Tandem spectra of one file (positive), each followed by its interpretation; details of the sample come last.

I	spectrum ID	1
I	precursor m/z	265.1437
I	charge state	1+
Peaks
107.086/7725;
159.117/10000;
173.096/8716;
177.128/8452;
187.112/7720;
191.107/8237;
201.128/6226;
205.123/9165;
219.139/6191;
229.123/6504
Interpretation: Composition C15H21O4+; not identified further. Estimated probability 1.00. RT = 13.0 min.
Annotated peaks: m/z 229.123 C15H17O2+; m/z 219.139 C14H19O2+; m/z 205.123 C13H17O2+; m/z 201.128 C14H17O+; m/z 191.107 C12H15O2+; m/z 187.112 C13H15O+; m/z 177.128 C12H17O+; m/z 173.096 C12H13O+; m/z 159.117 C12H15+; m/z 107.086 C8H11+

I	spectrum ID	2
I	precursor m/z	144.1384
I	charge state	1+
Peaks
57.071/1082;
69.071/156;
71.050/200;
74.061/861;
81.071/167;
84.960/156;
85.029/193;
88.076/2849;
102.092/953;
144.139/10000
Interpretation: C8H18NO+; most likely C8H17NO as [M+H]+. No structure assigned. Estimated probability 0.93. RT = 13.0 min.
Chance of each structure for C8H17NO [M+H]+: Octanamide, CCCCCCCC(N)=O: 0.38; not listed: 0.62
Annotated peaks: m/z 144.139 precursor; m/z 102.092 C5H12NO+; m/z 88.076 C4H10NO+; m/z 81.071 C6H9+; m/z 74.061 C3H8NO+; m/z 71.050 C4H7O+; m/z 69.071 C5H9+; m/z 57.071 C4H9+

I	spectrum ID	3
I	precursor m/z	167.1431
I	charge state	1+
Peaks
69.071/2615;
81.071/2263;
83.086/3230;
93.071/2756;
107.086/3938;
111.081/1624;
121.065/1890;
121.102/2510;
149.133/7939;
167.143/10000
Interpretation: Composition C11H19O+; not identified further. Estimated probability 1.00. RT = 13.0 min.
Annotated peaks: m/z 167.143 precursor; m/z 149.133 C11H17+; m/z 121.102 C9H13+; m/z 111.081 C7H11O+; m/z 107.086 C8H11+; m/z 93.071 C7H9+; m/z 83.086 C6H11+; m/z 81.071 C6H9+; m/z 69.071 C5H9+

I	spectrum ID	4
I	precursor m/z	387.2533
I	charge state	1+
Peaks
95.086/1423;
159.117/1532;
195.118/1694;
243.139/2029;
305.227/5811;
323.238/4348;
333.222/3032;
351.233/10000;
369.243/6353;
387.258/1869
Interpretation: Composition C24H35O4+; not identified further. Estimated probability 1.00. RT = 13.0 min.
Annotated peaks: m/z 387.258 precursor; m/z 369.243 C24H33O3+; m/z 351.233 C24H31O2+; m/z 333.222 C24H29O+; m/z 323.238 C23H31O+; m/z 305.227 C23H29+; m/z 243.139 C16H19O2+; m/z 195.118 C15H15+; m/z 159.117 C12H15+; m/z 95.086 C7H11+

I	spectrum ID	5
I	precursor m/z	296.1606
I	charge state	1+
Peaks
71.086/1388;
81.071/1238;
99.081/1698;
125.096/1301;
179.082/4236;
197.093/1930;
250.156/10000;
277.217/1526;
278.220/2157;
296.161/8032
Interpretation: C14H22N3O4+; most likely C14H21N3O4 as [M+H]+. No structure assigned. Estimated probability 0.86. RT = 13.0 min.
Annotated peaks: m/z 296.161 precursor; m/z 250.156 C13H20N3O2+; m/z 197.093 C9H13N2O3+; m/z 179.082 C9H11N2O2+; m/z 125.096 C8H13O+; m/z 99.081 C6H11O+; m/z 81.071 C6H9+; m/z 71.086 C5H11+

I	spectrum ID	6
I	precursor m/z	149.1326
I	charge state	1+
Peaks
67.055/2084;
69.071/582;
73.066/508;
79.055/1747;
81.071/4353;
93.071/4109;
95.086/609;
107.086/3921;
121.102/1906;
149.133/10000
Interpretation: Composition C11H17+; not identified further. May be an in-source fragment. Estimated probability 1.00. RT = 12.9 min.
Annotated peaks: m/z 149.133 precursor; m/z 121.102 C9H13+; m/z 107.086 C8H11+; m/z 95.086 C7H11+; m/z 93.071 C7H9+; m/z 81.071 C6H9+; m/z 79.055 C6H7+; m/z 69.071 C5H9+; m/z 67.055 C5H7+

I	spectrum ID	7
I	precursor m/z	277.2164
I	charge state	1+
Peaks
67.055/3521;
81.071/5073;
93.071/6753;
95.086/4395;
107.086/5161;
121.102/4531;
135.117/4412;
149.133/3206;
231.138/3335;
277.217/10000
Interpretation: Composition C18H29O2+; not identified further. Estimated probability 1.00. RT = 12.9 min.
Annotated peaks: m/z 277.217 precursor; m/z 149.133 C11H17+; m/z 135.117 C10H15+; m/z 121.102 C9H13+; m/z 107.086 C8H11+; m/z 95.086 C7H11+; m/z 93.071 C7H9+; m/z 81.071 C6H9+; m/z 67.055 C5H7+

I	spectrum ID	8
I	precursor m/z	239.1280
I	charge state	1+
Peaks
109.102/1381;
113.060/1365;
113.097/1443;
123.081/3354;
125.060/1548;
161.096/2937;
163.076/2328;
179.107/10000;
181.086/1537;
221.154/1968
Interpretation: Composition C13H19O4+; not identified further. Estimated probability 1.00. RT = 13.0 min.
Annotated peaks: m/z 181.086 C10H13O3+; m/z 179.107 C11H15O2+; m/z 163.076 C10H11O2+; m/z 161.096 C11H13O+; m/z 125.060 C7H9O2+; m/z 123.081 C8H11O+; m/z 113.097 C7H13O+; m/z 113.060 C6H9O2+; m/z 109.102 C8H13+

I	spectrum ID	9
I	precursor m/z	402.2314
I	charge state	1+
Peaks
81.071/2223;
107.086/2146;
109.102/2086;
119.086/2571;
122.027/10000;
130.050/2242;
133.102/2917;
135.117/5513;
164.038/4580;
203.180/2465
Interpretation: C20H36NO5S+; most likely C20H35NO5S as [M+H]+. No structure assigned. Estimated probability 0.90. RT = 13.0 min.
Annotated peaks: m/z 203.180 C15H23+; m/z 164.038 C5H10NO3S+; m/z 135.117 C10H15+; m/z 133.102 C10H13+; m/z 130.050 C5H8NO3+; m/z 122.027 C3H8NO2S+; m/z 119.086 C9H11+; m/z 109.102 C8H13+; m/z 107.086 C8H11+; m/z 81.071 C6H9+

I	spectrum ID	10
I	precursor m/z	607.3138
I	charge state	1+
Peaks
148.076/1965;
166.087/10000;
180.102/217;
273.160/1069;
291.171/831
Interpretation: Composition C33H43N4O7+; not identified further. Estimated probability 0.97. RT = 12.9 min.
Annotated peaks: m/z 291.171 C16H23N2O3+; m/z 273.160 C16H21N2O2+; m/z 166.087 C9H12NO2+; m/z 148.076 C9H10NO+

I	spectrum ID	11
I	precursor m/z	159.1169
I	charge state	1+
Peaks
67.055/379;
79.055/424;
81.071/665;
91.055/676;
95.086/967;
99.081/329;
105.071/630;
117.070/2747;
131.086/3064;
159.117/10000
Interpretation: Composition C12H15+; not identified further. Estimated probability 1.00. RT = 13.0 min.
Annotated peaks: m/z 159.117 precursor; m/z 131.086 C10H11+; m/z 117.070 C9H9+; m/z 105.071 C8H9+; m/z 95.086 C7H11+; m/z 91.055 C7H7+; m/z 81.071 C6H9+; m/z 79.055 C6H7+; m/z 67.055 C5H7+

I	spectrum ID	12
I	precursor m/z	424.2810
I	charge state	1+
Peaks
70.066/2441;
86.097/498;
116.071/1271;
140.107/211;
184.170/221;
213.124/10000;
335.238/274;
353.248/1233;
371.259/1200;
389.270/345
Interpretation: C22H38N3O5+; most likely C22H37N3O5 as [M+H]+. No structure assigned. Estimated probability 0.99. RT = 13.0 min.
Annotated peaks: m/z 371.259 C22H33N3O2+•; m/z 353.248 C22H31N3O+•; m/z 213.124 C10H17N2O3+; m/z 116.071 C5H10NO2+; m/z 86.097 C5H12N+; m/z 70.066 C4H8N+

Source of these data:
Organism: Mus musculus
Instrument: Q-Exactive
Study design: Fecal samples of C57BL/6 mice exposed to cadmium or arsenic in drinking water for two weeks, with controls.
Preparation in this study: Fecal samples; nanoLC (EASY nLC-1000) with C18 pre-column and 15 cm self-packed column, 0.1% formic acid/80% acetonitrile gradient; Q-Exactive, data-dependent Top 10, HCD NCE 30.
Sample metadata: method: nanoLC Q-Exactive positive DDA; medium: drinking water; strain: C57BL/6; material: feces; time: 2 weeks exposure
Study: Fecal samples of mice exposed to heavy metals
